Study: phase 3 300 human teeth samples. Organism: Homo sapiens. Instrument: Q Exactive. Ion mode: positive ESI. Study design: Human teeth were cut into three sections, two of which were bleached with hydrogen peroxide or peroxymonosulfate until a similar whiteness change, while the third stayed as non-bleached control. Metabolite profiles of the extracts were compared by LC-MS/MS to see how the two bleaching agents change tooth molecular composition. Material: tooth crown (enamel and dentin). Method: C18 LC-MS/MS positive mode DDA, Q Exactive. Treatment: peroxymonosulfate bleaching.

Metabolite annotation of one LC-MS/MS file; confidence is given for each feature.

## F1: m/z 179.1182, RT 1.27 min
70.0655,8 C4H8N+;105.0336,11 C7H5O+ loss of C3H10N2;105.0701,83 C8H9+ loss of C2H6N2O;111.0919,5 C6H11N2+ loss of C4H4O;122.0967,100 C8H12N+ loss of C2H3NO;134.0605,5 C8H8NO+ loss of C2H7N;137.0715,7 C7H9N2O+ loss of C3H6;147.0556,15;151.0871,6 C8H11N2O+ loss of C2H4;151.1230,4 C9H15N2+ loss of CO;160.0760,5;161.0710,7;161.1074,5 C10H13N2+ loss of H2O;179.1181,66 C10H15N2O+ (precursor)
What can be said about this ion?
Ion formula C10H15N2O+; adduct and structure open. Class: Carboxylic acids and derivatives. Estimated probability 1.00.

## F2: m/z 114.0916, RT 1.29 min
55.0547,16 C4H7+ loss of C2H5NO;56.0500,19 C3H6N+ loss of C3H6O;57.0340,44 C3H5O+ loss of C3H7N;57.0705,100 C4H9+ loss of C2H3NO;58.0292,64 C2H4NO+ loss of C4H8;69.0702,33 C5H9+ loss of CH3NO;70.0655,88 C4H8N+ loss of C2H4O;72.0813,28 C4H10N+ loss of C2H2O;74.0604,33 C3H8NO+ loss of C3H4;85.0651,25 C5H9O+ loss of CH3N;97.0651,75 C6H9O+ loss of NH3;98.0683,16;98.0966,44
Which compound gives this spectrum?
Ion formula C6H12NO+; adduct and structure open. May be an in-source fragment. Estimated probability 1.00.

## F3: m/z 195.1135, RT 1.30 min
70.0656,40 C4H8N+;84.0812,22 C5H10N+;94.0654,9 C6H8N+;108.0446,41 C6H6NO+ loss of C4H9NO;112.0872,13;123.0920,34;125.1078,13 C7H13N2+ loss of C3H2O2;136.0766,13 C8H10NO+ loss of C2H5NO;149.0710,62 C8H9N2O+ loss of C2H6O;149.1075,17 C9H13N2+ loss of CH2O2;150.0749,13;150.0911,22 C9H12NO+ loss of CH3NO;151.0869,13 C8H11N2O+ loss of C2H4O;163.1235,27;164.0710,13 C9H10NO2+ loss of CH5N;167.1180,14 C9H15N2O+ loss of CO;177.0661,9;177.1026,28 C10H13N2O+ loss of H2O;177.1386,36;178.0863,13 C10H12NO2+ loss of NH3;178.1231,11;195.1133,100 C10H15N2O2+ (precursor)
Annotation?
Ion formula C10H15N2O2+; adduct and structure open. Estimated probability 0.94.
Ranked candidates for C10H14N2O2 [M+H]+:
  O=C1C2CCCN2C(=O)C2CCCN12: 0.14
  Laccarin, CC(O)=C1C(O)=NC2C1=NCCC2C: 0.05
  none of these: 0.81

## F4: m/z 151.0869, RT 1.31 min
59.0735,2;68.9824,3;80.0497,2 C5H6N+ loss of C3H5NO;82.0140,5;82.0654,36 C5H8N+ loss of C3H3NO;100.0244,5;105.0700,4;108.0810,3 C7H10N+ loss of HNCO;109.0763,4 C6H9N2+ loss of C2H2O;110.0088,7;110.0603,11 C6H8NO+ loss of C2H3N;124.0760,3 C7H10NO+ loss of HCN;128.0196,13;133.0758,1 C8H9N2+ loss of H2O;134.0604,3 C8H8NO+ loss of NH3;134.0969,13;151.0869,100 C8H11N2O+ (precursor)
Identity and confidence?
Ion formula C8H11N2O+; adduct and structure open. Estimated probability 1.00.

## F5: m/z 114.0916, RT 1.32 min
55.0547,4 C4H7+ loss of C2H5NO;58.0293,3 C2H4NO+ loss of C4H8;65.9651,1;67.0547,2 C5H7+ loss of CH5NO;68.0498,2 C4H6N+ loss of C2H6O;69.0339,2 C4H5O+ loss of C2H7N;69.0452,1;69.0703,4 C5H9+ loss of CH3NO;70.0655,7 C4H8N+ loss of C2H4O;71.0861,1 C5H11+ loss of HNCO;72.0810,7 C4H10N+ loss of C2H2O;72.9375,13;75.0444,1;79.0543,1 C6H7+ loss of H2O + NH3;83.0493,15 C5H7O+ loss of CH5N;86.0602,3 C4H8NO+ loss of C2H4;90.9478,2;95.0493,2;96.0810,5 C6H10N+ loss of H2O;97.0651,6 C6H9O+ loss of NH3;106.9128,1;114.0917,100 C6H12NO+ (precursor)
What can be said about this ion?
Ion formula C6H12NO+; adduct and structure open. May be an in-source fragment. Estimated probability 1.00.

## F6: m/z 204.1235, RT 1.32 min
70.0657,4;81.0701,12 C6H9+;109.0651,100 C7H9O+ loss of C2H9NO3;111.0442,8 C6H7O2+ loss of C3H11NO2;123.0808,23;127.0756,7 C7H11O2+ loss of C2H7NO2;141.0917,9 C8H13O2+ loss of CH5NO2;147.0442,5;169.0863,74 C9H13O3+ loss of H2O + NH3;187.0865,5
Identity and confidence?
Likely formula C9H14O4 ([M+NH4]+, ion C9H18NO4+). Estimated probability 0.97.
Ranked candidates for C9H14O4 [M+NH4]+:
  3-(2,2-dimethyl-5-oxooxolan-3-yl)propanoic acid, CC1(C)OC(=O)CC1CCC(=O)O: 0.06
  3-hydroxy-5,5-dimethyl-3-(2-oxopropyl)oxolan-2-one, CC(=O)CC1(O)CC(C)(C)OC1=O: 0.04
  none of these: 0.90

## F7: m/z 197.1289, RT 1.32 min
70.0655,72 C4H8N+;84.0811,20 C5H10N+;98.0601,13 C5H8NO+ loss of C5H9NO;100.0759,9 C5H10NO+ loss of C5H7NO;108.0450,21 C6H6NO+ loss of C4H11NO;124.0760,12 C7H10NO+ loss of C3H7NO;127.0870,25 C6H11N2O+ loss of C4H6O;137.0715,10 C7H9N2O+ loss of C3H8O;137.1079,10 C8H13N2+ loss of C2H4O2;138.0189,14;138.0918,53 C8H12NO+ loss of C2H5NO;151.0869,18 C8H11N2O+ loss of C2H6O;152.0710,13 C8H10NO2+ loss of C2H7N;152.1071,19 C9H14NO+ loss of CH3NO;155.1180,14 C8H15N2O+ loss of C2H2O;165.1024,10 C9H13N2O+ loss of CH4O;166.0864,10 C9H12NO2+ loss of CH5N;169.1338,12 C9H17N2O+ loss of CO;179.0819,30;179.1185,40 C10H15N2O+ loss of H2O;180.1022,28 C10H14NO2+ loss of NH3;197.1288,100 C10H17N2O2+ (precursor)
Which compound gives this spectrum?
Ion formula C10H17N2O2+; adduct and structure open. Estimated probability 0.99.

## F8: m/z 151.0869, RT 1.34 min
55.0548,11 C4H7+ loss of C4H4N2O;59.0731,11;72.0811,42;80.0495,26 C5H6N+ loss of C3H5NO;84.0446,15 C4H6NO+ loss of C4H5N;84.0810,100 C5H10N+ loss of C3HNO;86.0965,25;93.0699,24 C7H9+ loss of CH2N2O;96.0443,12 C5H6NO+ loss of C3H5N;108.0805,28 C7H10N+ loss of HNCO;109.0763,99 C6H9N2+ loss of C2H2O;110.0608,16 C6H8NO+ loss of C2H3N;110.0966,15;111.0553,18 C5H7N2O+ loss of C3H4;111.0808,24 C7H11O+ loss of CN2;112.0758,13 C6H10NO+ loss of C2HN;125.1075,43;126.0916,17;134.0603,22 C8H8NO+ loss of NH3;136.0760,20;136.1126,64;138.0791,40 C7H10N2O+•
Identity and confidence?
Ion formula C8H11N2O+; adduct and structure open. Class: Benzene and substituted derivatives. Estimated probability 0.99.
Ranked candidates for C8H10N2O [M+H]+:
  4`-Aminoacetanilide, CC(=O)Nc1ccc(N)cc1: 0.27
  3-Aminoacetanilide, CC(=O)Nc1cccc(N)c1: 0.03
  none of these: 0.70

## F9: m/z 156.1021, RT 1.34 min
69.0338,6 C4H5O+ loss of C4H9NO;70.0654,7 C4H8N+ loss of C4H6O2;72.0811,7 C4H10N+ loss of C4H4O2;74.0603,6 C3H8NO+ loss of C5H6O;84.0445,7 C4H6NO+ loss of C4H8O;86.0967,32 C5H12N+ loss of C3H2O2;95.0857,14 C7H11+ loss of CH3NO2;96.0808,5 C6H10N+ loss of C2H4O2;97.0652,17 C6H9O+ loss of C2H5NO;99.0441,5 C5H7O2+ loss of C3H7N;100.0756,4 C5H10NO+ loss of C3H4O;109.0651,7 C7H9O+ loss of CH5NO;109.1016,5;110.0965,15 C7H12N+ loss of CH2O2;111.0804,12 C7H11O+ loss of CH3NO;124.0760,7 C7H10NO+ loss of CH4O;128.1068,13 C7H14NO+ loss of CO;137.0611,4;138.0012,4;138.0918,53 C8H12NO+ loss of H2O;139.0759,13 C8H11O2+ loss of NH3;156.1021,100 C8H14NO2+ (precursor)
Best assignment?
Ion formula C8H14NO2+; adduct and structure open. Estimated probability 1.00.

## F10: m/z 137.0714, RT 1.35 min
81.0449,8 C4H5N2+ loss of C3H4O;91.0544,23;95.0604,5 C5H7N2+ loss of C2H2O;96.0446,4 C5H6NO+ loss of C2H3N;109.0649,11;109.0763,6 C6H9N2+ loss of CO;110.0603,97 C6H8NO+ loss of HCN;119.0606,23 C7H7N2+ loss of H2O;119.0859,4;124.0402,7;137.0713,100 C7H9N2O+ (precursor)
Annotation?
Ion formula C7H9N2O+; adduct and structure open. Estimated probability 1.00.

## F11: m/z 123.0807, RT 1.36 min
50.9551,1;67.0545,2 C5H7+ loss of C3H4O;79.0546,4 C6H7+ loss of C2H4O;80.0498,2;81.0704,1 C6H9+ loss of C2H2O;93.0700,1 C7H9+ loss of CH2O;94.0650,1;95.0857,5 C7H11+ loss of CO;96.0444,2;105.0703,2 C8H9+ loss of H2O;123.0807,100
What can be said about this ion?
Ion formula C8H11O+; adduct and structure open. Estimated probability 1.00.

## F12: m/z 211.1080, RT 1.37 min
70.0655,10 C4H8N+;76.9990,2;86.0967,2 C5H12N+;94.0290,4 C5H4NO+;100.0759,3 C5H10NO+;105.0340,9 C7H5O+;105.0397,2;109.0646,2 C7H9O+;110.0965,3 C7H12N+;114.0558,3 C5H8NO2+ loss of C5H7NO;117.1025,3;137.1085,2 C8H13N2+ loss of C2H2O3;138.0557,2 C7H8NO2+ loss of C3H7NO;139.0871,3 C7H11N2O+ loss of C3H4O2;149.0603,22 C9H9O2+ loss of CH6N2O;151.0869,2 C8H11N2O+ loss of C2H4O2;153.1026,3 C8H13N2O+ loss of C2H2O2;165.1026,14 C9H13N2O+ loss of CH2O2;179.0818,2 C9H11N2O2+ loss of CH4O;183.1132,3 C9H15N2O2+ loss of CO;193.0974,5 C10H13N2O2+ loss of H2O;211.1082,100 C10H15N2O3+ (precursor)
Which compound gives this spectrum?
Likely formula C10H14N2O3 ([M+H]+, ion C10H15N2O3+). Estimated probability 0.75.
Ranked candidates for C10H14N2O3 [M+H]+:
  Cyclic-Pro-hyp, O=C1C2CC(O)CN2C(=O)C2CCCN12: 0.04
  3-methyl-2-(1H-pyrrole-2-carbonylamino)butanoic acid, CC(C)C(NC(=O)c1ccc[nH]1)C(=O)O: 0.04
  Pelopurin A, O=C1C2CCCN2C(=O)C2(O)CCCN12: 0.03
  none of these: 0.89

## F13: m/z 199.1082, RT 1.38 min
70.0655,7 C4H8N+;72.0812,100 C4H10N+;86.0965,5 C5H12N+;100.0396,5 C4H6NO2+ loss of C5H9NO;112.0758,4 C6H10NO+ loss of C3H5NO2;115.0868,5 C5H11N2O+ loss of C4H4O2;129.1026,68 C6H13N2O+ loss of C3H2O2;130.1060,4;130.9669,8;139.0866,13 C7H11N2O+ loss of C2H4O2;148.9776,4;153.1029,4 C8H13N2O+ loss of CH2O2;199.1105,19 C9H15N2O3+ (precursor)
What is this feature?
Ion formula C9H15N2O3+; adduct and structure open. Estimated probability 1.00.

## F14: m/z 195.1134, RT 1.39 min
70.0655,28 C4H8N+;82.0653,9 C5H8N+;84.0808,11 C5H10N+;89.0598,11;98.0601,9 C5H8NO+ loss of C5H7NO;111.0919,8 C6H11N2+ loss of C4H4O2;126.1155,21;135.0451,11 C8H7O2+ loss of C2H8N2;136.0764,22 C8H10NO+ loss of C2H5NO;149.0713,11 C8H9N2O+ loss of C2H6O;150.0551,8 C8H8NO2+ loss of C2H7N;150.0915,19 C9H12NO+ loss of CH3NO;151.0868,11 C8H11N2O+ loss of C2H4O;153.1024,8 C8H13N2O+ loss of C2H2O;164.0706,15 C9H10NO2+ loss of CH5N;167.1179,20 C9H15N2O+ loss of CO;177.1022,24 C10H13N2O+ loss of H2O;177.1391,17;178.0863,24 C10H12NO2+ loss of NH3;178.1228,14;179.0820,14 C9H11N2O2+ loss of CH4;195.1134,100 C10H15N2O2+ (precursor)
What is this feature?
Likely formula C10H14N2O2 ([M+H]+, ion C10H15N2O2+). Estimated probability 0.83.

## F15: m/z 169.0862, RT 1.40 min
70.0655,9;79.0544,5 C6H7+ loss of C3H6O3;81.0701,36 C6H9+ loss of C3H4O3;95.0492,9 C6H7O+ loss of C3H6O2;99.0806,6 C6H11O+ loss of C3H2O2;99.0921,5;109.0651,100 C7H9O+ loss of C2H4O2;110.0604,5;110.0686,6;111.0444,29 C6H7O2+ loss of C3H6O;123.0806,42;124.0760,9;127.0758,14 C7H11O2+ loss of C2H2O;136.0764,7;140.1070,4;150.0552,7;150.0917,17;151.0752,9 C9H11O2+ loss of H2O;152.0708,37;169.0859,14 C9H13O3+ (precursor)
What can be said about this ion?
Likely formula C9H12O3 ([M+H]+, ion C9H13O3+). Estimated probability 0.92.
Ranked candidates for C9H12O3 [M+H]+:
  3-methyl-2-(3-oxobutyl)-2H-furan-5-one, CC(=O)CCC1OC(=O)C=C1C: 0.22
  3,5-dimethyl-5-(2-oxopropyl)furan-2-one, CC(=O)CC1(C)C=C(C)C(=O)O1: 0.10
  CC(=O)CCC1=C(C)COC1=O (in silico): 0.05
  none of these: 0.63

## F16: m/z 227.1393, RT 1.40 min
70.0655,98 C4H8N+;71.0689,7;72.0812,27 C4H10N+;74.0967,7 C4H12N+;86.0601,49 C4H8NO+;86.0965,9 C5H12N+;97.0651,18 C6H9O+;100.1125,5 C6H14N+;123.0808,16;127.0870,100 C6H11N2O+;128.0904,9;136.1129,6 C9H14N+ loss of C2H5NO3;149.0597,6 C9H9O2+ loss of C2H10N2O;155.0824,19 C7H11N2O2+ loss of C4H8O;168.1137,6;169.1338,37 C9H17N2O+ loss of C2H2O2;170.1375,6;182.1180,16 C10H16NO2+ loss of CH3NO;199.1451,9 C10H19N2O2+ loss of CO;208.1446,8;209.1287,20 C11H17N2O2+ loss of H2O;227.1396,75 C11H19N2O3+ (precursor)
Identity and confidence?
Likely formula C11H18N2O3 ([M+H]+, ion C11H19N2O3+). Estimated probability 0.90.

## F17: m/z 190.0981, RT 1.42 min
70.0655,14 C4H8N+;107.0604,3 C6H7N2+ loss of C4H5NO;120.0811,83 C8H10N+ loss of C2H2N2O;121.0841,7;127.0757,4;145.0760,4 C9H9N2+ loss of CH3NO;146.0601,7 C9H8NO+ loss of CH4N2;147.0913,4 C9H11N2+ loss of HNCO;155.0703,6;161.1073,5;162.1026,15 C9H12N3+ loss of CO;163.0868,5 C9H11N2O+ loss of HCN;173.0713,9 C10H9N2O+ loss of NH3;190.0979,100 C10H12N3O+ (precursor)
Identity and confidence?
Ion formula C10H12N3O+; adduct and structure open. Estimated probability 0.90.

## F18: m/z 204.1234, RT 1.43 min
81.0701,10 C6H9+;109.0651,100 C7H9O+ loss of C2H9NO3;110.0683,4;111.0444,7 C6H7O2+ loss of C3H11NO2;123.0807,27;127.0756,8 C7H11O2+ loss of C2H7NO2;141.0912,16 C8H13O2+ loss of CH5NO2;159.0917,4;169.0863,76 C9H13O3+ loss of H2O + NH3;177.1028,4
Best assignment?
Ion formula C9H18NO4+; adduct and structure open. Estimated probability 1.00.

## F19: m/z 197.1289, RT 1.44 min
70.0655,100 C4H8N+;84.0447,57 C4H6NO+;86.0965,61 C5H12N+;98.0603,9 C5H8NO+ loss of C5H9NO;124.0761,17 C7H10NO+ loss of C3H7NO;127.0869,40 C6H11N2O+ loss of C4H6O;129.0662,9 C5H9N2O2+ loss of C5H8;137.0712,11 C7H9N2O+ loss of C3H8O;138.0918,16 C8H12NO+ loss of C2H5NO;141.1026,12 C7H13N2O+ loss of C3H4O;151.0866,23 C8H11N2O+ loss of C2H6O;152.0706,30 C8H10NO2+ loss of C2H7N;152.1073,18 C9H14NO+ loss of CH3NO;154.0865,30 C8H12NO2+ loss of C2H5N;155.0818,10 C7H11N2O2+ loss of C3H6;155.1184,7 C8H15N2O+ loss of C2H2O;169.1337,12 C9H17N2O+ loss of CO;179.0813,21;179.1187,40 C10H15N2O+ loss of H2O;180.0661,15;180.1024,19 C10H14NO2+ loss of NH3;197.1290,92 C10H17N2O2+ (precursor)
What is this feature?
Ion formula C10H17N2O2+; adduct and structure open. Estimated probability 0.99.

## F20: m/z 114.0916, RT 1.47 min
57.0341,10 C3H5O+ loss of C3H7N;57.0704,38 C4H9+ loss of C2H3NO;60.0449,100 C2H6NO+ loss of C4H6;69.0702,7 C5H9+ loss of CH3NO;70.0655,10 C4H8N+ loss of C2H4O;75.0444,4;97.0650,14 C6H9O+ loss of NH3
Best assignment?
Ion formula C6H12NO+; adduct and structure open. Estimated probability 1.00.
